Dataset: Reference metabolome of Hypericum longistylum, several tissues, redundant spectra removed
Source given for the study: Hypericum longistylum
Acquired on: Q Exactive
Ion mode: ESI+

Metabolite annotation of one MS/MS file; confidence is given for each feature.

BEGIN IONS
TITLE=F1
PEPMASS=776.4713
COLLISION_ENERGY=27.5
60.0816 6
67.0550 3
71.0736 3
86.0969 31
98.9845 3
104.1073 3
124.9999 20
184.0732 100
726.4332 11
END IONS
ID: Unassigned.

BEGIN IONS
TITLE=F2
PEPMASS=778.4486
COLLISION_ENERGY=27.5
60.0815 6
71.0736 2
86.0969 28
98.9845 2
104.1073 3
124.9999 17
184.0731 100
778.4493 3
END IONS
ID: Unknown.

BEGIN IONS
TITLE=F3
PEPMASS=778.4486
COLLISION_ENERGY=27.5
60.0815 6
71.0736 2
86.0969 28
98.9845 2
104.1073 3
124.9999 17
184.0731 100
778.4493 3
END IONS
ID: Unknown.

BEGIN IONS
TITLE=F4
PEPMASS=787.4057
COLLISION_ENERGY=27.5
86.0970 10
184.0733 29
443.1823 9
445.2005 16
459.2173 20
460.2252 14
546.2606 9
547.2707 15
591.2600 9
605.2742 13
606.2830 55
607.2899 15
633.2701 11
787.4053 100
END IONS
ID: No annotation.

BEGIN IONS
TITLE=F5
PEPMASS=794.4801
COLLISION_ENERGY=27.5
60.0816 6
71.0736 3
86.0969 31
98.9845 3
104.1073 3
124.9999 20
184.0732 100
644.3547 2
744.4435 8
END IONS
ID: No annotation.

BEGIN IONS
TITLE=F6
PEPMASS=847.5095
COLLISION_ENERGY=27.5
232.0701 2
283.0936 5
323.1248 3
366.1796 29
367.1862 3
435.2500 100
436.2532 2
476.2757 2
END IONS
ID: No annotation.

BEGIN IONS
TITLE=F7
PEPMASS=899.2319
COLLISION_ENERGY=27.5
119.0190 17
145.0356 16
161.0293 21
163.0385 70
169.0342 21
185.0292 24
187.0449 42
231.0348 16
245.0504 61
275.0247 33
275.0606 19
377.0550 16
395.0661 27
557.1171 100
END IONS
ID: Unknown.

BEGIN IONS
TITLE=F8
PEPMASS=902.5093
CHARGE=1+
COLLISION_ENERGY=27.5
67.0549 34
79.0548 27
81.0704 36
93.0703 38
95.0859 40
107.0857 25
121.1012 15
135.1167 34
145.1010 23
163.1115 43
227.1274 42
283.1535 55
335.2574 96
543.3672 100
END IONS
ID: Ion C45H76NO17+, likely [M+NH4]+ of C45H72O17; structure open. Estimated probability 0.94.
Annotated peaks: m/z 67.0549 C5H7+; m/z 79.0548 C6H7+; m/z 81.0704 C6H9+; m/z 93.0703 C7H9+; m/z 95.0859 C7H11+; m/z 107.0857 C8H11+; m/z 121.1012 C9H13+; m/z 135.1167 C10H15+; m/z 145.1010 C11H13+; m/z 163.1115 C11H15O+; m/z 227.1274 C12H19O4+; m/z 283.1535 C15H23O5+; m/z 335.2574 C21H35O3+; m/z 543.3672 C33H51O6+

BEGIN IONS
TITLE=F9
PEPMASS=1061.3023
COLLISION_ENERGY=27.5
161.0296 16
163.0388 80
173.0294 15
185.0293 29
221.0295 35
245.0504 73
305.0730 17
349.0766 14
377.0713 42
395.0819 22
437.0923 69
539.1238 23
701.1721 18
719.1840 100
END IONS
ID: Unassigned.

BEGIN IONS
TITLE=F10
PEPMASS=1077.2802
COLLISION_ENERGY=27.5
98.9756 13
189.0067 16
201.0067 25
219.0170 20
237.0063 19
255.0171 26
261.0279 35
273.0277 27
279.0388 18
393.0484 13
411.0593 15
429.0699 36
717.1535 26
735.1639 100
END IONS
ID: Not annotated.

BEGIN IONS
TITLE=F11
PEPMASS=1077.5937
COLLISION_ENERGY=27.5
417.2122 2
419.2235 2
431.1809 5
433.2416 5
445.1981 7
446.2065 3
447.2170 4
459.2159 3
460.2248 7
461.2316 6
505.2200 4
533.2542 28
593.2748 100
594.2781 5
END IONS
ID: Not annotated.
